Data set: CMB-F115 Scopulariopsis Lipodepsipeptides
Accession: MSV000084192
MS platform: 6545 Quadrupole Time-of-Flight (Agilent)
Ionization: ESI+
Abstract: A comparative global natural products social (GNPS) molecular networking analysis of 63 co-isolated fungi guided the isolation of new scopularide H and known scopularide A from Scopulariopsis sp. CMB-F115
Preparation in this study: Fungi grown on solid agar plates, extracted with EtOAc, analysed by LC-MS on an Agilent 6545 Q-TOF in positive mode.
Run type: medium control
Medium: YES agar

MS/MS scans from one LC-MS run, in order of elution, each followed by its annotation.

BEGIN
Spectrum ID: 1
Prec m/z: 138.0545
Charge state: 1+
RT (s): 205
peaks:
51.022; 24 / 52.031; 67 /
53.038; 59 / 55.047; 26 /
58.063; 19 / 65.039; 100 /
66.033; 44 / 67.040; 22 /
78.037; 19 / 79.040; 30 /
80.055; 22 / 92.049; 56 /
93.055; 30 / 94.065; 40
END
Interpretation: Ion formula C7H8NO2+; adduct and structure open.
Peak formulas, by exact mass: 94.065: C6H8N+ (loss of CO2); 92.049: C6H6N+ (loss of CH2O2); 66.033: C4H4N+ (loss of C3H4O2); 65.039: C5H5+ (loss of C2H3NO2); 53.038: C4H5+ (loss of C3H3NO2); 51.022: C4H3+ (loss of C3H5NO2)

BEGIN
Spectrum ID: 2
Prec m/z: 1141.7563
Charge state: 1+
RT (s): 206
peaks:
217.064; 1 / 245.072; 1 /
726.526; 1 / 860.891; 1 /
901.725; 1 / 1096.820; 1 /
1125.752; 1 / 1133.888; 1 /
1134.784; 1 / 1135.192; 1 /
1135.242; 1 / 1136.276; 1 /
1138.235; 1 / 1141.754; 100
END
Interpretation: Unassigned.

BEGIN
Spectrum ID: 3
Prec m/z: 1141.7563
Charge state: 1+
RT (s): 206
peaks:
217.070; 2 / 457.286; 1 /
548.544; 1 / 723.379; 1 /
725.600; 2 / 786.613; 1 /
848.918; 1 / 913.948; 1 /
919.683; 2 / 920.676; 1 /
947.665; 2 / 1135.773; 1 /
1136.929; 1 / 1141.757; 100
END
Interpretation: Not annotated.

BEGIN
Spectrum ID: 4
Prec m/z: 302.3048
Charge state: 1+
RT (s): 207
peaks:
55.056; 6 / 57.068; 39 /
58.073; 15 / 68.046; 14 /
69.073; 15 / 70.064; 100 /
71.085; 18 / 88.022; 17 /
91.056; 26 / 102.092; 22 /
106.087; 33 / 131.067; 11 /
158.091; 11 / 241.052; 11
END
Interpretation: Ion C18H40NO2+, likely [M+H]+ of C18H39NO2; structure open.
Peak formulas, by exact mass: 106.087: C4H12NO2+ (loss of C14H28); 102.092: C5H12NO+; 71.085: C5H11+; 70.064: C4H8N+
Chance of each structure: 2,2'-(Tetradecylimino)diethanol, CCCCCCCCCCCCCCN(CCO)CCO as [M+H]+ (16%); ethyl hexadecanoate, CCCCCCCCCCCCCCCC(=O)OCC as [M+NH4]+ (3%); something else (81%)

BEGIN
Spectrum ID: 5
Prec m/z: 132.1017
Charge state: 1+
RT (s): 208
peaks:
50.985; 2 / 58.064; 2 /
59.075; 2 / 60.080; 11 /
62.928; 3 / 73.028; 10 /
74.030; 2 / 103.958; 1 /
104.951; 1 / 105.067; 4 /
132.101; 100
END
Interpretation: Ion formula C6H14NO2+; adduct and structure open. Class: Organonitrogen compounds.
Peak formulas, by exact mass: 132.101: precursor; 73.028: C3H5O2+ (loss of C3H9N); 60.080: C3H10N+ (loss of C3H4O2); 58.064: C3H8N+ (loss of C3H6O2)
Chance of each structure for C6H14NO2 [M]+: 2-formyloxyethyl(trimethyl)azanium, C[N+](C)(C)CCOC=O (48%); something else (52%)

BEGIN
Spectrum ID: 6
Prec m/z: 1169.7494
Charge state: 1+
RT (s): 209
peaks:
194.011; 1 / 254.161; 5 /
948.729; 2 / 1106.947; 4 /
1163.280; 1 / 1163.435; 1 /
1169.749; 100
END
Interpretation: Unknown.

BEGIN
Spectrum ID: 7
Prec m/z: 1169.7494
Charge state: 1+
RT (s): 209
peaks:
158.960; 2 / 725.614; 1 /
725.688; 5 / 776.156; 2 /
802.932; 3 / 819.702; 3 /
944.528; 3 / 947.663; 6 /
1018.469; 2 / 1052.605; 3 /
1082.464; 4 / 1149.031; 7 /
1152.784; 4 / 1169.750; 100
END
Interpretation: No annotation.

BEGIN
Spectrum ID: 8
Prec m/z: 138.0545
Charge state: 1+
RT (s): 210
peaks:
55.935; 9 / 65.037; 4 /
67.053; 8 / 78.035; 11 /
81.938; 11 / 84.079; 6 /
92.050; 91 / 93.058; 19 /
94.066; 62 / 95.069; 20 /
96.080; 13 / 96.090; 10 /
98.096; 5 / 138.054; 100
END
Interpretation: Ion formula C7H8NO2+; adduct and structure open. Class: Pyridines and derivatives.
Peak formulas, by exact mass: 138.054: precursor; 94.066: C6H8N+ (loss of CO2); 92.050: C6H6N+ (loss of CH2O2); 78.035: C5H4N+ (loss of C2H4O2); 67.053: C5H7+ (loss of C2HNO2)

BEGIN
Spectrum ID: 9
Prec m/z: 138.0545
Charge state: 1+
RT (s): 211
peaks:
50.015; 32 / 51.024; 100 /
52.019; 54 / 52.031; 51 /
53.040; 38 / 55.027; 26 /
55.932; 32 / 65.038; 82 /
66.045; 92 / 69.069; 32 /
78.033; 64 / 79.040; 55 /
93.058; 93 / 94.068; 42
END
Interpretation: Ion formula C7H8NO2+; adduct and structure open.
Peak formulas, by exact mass: 78.033: C5H4N+ (loss of C2H4O2); 65.038: C5H5+ (loss of C2H3NO2); 53.040: C4H5+ (loss of C3H3NO2); 52.019: C3H2N+ (loss of C4H6O2); 51.024: C4H3+ (loss of C3H5NO2)

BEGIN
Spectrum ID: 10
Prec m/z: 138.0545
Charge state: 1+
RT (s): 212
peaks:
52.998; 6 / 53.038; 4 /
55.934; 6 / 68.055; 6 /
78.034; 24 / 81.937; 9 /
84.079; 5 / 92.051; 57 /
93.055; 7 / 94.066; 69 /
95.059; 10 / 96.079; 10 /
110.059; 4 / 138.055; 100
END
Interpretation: Ion formula C7H8NO2+; adduct and structure open. Class: Pyridines and derivatives.
Peak formulas, by exact mass: 138.055: precursor; 110.059: C6H8NO+ (loss of CO); 94.066: C6H8N+ (loss of CO2); 92.051: C6H6N+ (loss of CH2O2); 78.034: C5H4N+ (loss of C2H4O2); 53.038: C4H5+ (loss of C3H3NO2)

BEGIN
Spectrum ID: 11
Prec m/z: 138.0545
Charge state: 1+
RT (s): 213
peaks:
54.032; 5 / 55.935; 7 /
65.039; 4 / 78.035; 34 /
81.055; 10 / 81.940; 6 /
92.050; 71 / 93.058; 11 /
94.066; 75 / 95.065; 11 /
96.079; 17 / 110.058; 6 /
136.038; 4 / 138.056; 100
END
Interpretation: [M+H]+ of C7H7NO2. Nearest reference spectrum Trigonelline, C[n+]1cccc(C(=O)[O-])c1; the fit is partial, so an isomer is as likely.
Peak formulas, by exact mass: 138.056: precursor; 94.066: C6H8N+ (loss of CO2); 92.050: C6H6N+ (loss of CH2O2); 78.035: C5H4N+ (loss of C2H4O2); 65.039: C5H5+ (loss of C2H3NO2)

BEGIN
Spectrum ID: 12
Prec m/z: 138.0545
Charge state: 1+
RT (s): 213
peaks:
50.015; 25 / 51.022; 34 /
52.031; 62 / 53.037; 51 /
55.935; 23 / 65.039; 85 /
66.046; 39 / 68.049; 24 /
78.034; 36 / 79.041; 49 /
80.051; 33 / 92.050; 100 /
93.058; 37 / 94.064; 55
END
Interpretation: Ion formula C7H8NO2+; adduct and structure open.
Peak formulas, by exact mass: 94.064: C6H8N+ (loss of CO2); 92.050: C6H6N+ (loss of CH2O2); 78.034: C5H4N+ (loss of C2H4O2); 68.049: C4H6N+ (loss of C3H2O2); 65.039: C5H5+ (loss of C2H3NO2); 53.037: C4H5+ (loss of C3H3NO2); 51.022: C4H3+ (loss of C3H5NO2)

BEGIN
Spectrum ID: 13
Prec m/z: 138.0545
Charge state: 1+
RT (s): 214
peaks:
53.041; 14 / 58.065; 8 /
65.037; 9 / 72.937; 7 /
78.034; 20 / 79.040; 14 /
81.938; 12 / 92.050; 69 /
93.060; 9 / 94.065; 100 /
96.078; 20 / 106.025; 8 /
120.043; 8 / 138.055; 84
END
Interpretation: Ion formula C7H8NO2+; adduct and structure open.
Peak formulas, by exact mass: 138.055: precursor; 120.043: C7H6NO+ (loss of H2O); 94.065: C6H8N+ (loss of CO2); 92.050: C6H6N+ (loss of CH2O2); 78.034: C5H4N+ (loss of C2H4O2); 65.037: C5H5+ (loss of C2H3NO2)

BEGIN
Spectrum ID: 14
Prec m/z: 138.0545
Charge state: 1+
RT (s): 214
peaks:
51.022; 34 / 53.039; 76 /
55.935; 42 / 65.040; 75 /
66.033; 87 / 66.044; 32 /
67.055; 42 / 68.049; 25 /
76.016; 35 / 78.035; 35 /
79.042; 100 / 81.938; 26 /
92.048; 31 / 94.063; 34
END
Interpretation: Ion formula C7H8NO2+; adduct and structure open.
Peak formulas, by exact mass: 92.048: C6H6N+ (loss of CH2O2); 68.049: C4H6N+ (loss of C3H2O2); 67.055: C5H7+ (loss of C2HNO2); 66.033: C4H4N+ (loss of C3H4O2); 65.040: C5H5+ (loss of C2H3NO2); 53.039: C4H5+ (loss of C3H3NO2); 51.022: C4H3+ (loss of C3H5NO2)

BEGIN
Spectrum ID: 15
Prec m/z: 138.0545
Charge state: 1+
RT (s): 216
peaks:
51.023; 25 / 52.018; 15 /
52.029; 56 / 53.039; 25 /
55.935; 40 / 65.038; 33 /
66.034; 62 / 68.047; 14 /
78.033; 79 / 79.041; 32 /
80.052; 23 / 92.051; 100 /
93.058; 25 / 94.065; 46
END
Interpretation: Ion formula C7H8NO2+; adduct and structure open.
Peak formulas, by exact mass: 94.065: C6H8N+ (loss of CO2); 92.051: C6H6N+ (loss of CH2O2); 78.033: C5H4N+ (loss of C2H4O2); 66.034: C4H4N+ (loss of C3H4O2); 65.038: C5H5+ (loss of C2H3NO2); 53.039: C4H5+ (loss of C3H3NO2); 52.018: C3H2N+ (loss of C4H6O2); 51.023: C4H3+ (loss of C3H5NO2)

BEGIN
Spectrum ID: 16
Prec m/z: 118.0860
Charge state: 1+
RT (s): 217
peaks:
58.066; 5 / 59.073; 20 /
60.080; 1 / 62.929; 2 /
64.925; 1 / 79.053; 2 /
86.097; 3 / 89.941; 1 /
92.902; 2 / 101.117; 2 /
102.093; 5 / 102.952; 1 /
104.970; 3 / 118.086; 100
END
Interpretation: Ion formula C5H12NO2+; adduct and structure open.
Peak formulas, by exact mass: 118.086: precursor; 60.080: C3H10N+ (loss of C2H2O2); 58.066: C3H8N+ (loss of C2H4O2)

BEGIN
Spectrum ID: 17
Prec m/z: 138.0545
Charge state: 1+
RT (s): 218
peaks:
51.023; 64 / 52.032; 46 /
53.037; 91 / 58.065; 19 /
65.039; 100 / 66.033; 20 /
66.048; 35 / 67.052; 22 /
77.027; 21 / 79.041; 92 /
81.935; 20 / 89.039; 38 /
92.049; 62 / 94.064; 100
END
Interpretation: Ion formula C7H8NO2+; adduct and structure open.
Peak formulas, by exact mass: 94.064: C6H8N+ (loss of CO2); 92.049: C6H6N+ (loss of CH2O2); 66.033: C4H4N+ (loss of C3H4O2); 65.039: C5H5+ (loss of C2H3NO2); 53.037: C4H5+ (loss of C3H3NO2); 51.023: C4H3+ (loss of C3H5NO2)

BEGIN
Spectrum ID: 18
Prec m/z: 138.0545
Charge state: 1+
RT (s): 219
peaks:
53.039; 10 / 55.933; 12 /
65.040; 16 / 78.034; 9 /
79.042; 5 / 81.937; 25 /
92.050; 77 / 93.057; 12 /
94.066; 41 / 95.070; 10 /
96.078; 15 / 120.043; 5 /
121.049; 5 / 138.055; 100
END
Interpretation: Ion formula C7H8NO2+; adduct and structure open. Class: Pyridines and derivatives.
Peak formulas, by exact mass: 138.055: precursor; 120.043: C7H6NO+ (loss of H2O); 94.066: C6H8N+ (loss of CO2); 92.050: C6H6N+ (loss of CH2O2); 78.034: C5H4N+ (loss of C2H4O2); 65.040: C5H5+ (loss of C2H3NO2); 53.039: C4H5+ (loss of C3H3NO2)

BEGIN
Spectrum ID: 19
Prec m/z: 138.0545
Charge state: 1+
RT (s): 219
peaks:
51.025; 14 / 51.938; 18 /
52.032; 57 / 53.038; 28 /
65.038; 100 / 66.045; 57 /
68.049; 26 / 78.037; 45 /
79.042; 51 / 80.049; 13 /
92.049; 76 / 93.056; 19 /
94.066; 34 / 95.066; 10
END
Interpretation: Ion formula C7H8NO2+; adduct and structure open. Class: Pyridines and derivatives.
Peak formulas, by exact mass: 94.066: C6H8N+ (loss of CO2); 92.049: C6H6N+ (loss of CH2O2); 80.049: C5H6N+ (loss of C2H2O2); 68.049: C4H6N+ (loss of C3H2O2); 65.038: C5H5+ (loss of C2H3NO2); 53.038: C4H5+ (loss of C3H3NO2)

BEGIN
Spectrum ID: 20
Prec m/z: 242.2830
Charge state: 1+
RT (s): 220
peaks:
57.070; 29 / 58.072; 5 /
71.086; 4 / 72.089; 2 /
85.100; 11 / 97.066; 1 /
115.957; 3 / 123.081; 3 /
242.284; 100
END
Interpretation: Ion formula C16H36N+; adduct and structure open. Class: Organonitrogen compounds.
Peak formulas, by exact mass: 242.284: precursor; 85.100: C6H13+ (loss of C10H23N); 71.086: C5H11+ (loss of C11H25N); 57.070: C4H9+ (loss of C12H27N)
